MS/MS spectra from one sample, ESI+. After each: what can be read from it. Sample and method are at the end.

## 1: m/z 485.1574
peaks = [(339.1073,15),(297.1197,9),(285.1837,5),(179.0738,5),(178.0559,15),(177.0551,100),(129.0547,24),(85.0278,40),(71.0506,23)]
Composition C22H29O12+; not identified further. Elutes at 7.7 min.

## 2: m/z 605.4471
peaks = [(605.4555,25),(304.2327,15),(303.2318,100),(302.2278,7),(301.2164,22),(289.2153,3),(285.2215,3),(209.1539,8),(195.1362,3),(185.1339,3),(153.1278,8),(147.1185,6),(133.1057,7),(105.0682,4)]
Composition C40H61O4+; not identified further. Elutes at 22.6 min.
Structure candidates for C20H30O2 [2M+H]+, most likely first: 0.17 Methyltestosterone, CC12CCC(=O)C=C1CCC1C2CCC2(C)C1CCC2(C)O; 0.05 Salviol, CC(C)c1cc2c(cc1O)C1(C)CC(O)CC(C)(C)C1CC2; 0.78 something else

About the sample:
Organism: Eremophila lanceolata
Acquired on: micrOTOF-Q II
Phylogenetic clade: h12
Setting: eremean
Material: leaf extract
Data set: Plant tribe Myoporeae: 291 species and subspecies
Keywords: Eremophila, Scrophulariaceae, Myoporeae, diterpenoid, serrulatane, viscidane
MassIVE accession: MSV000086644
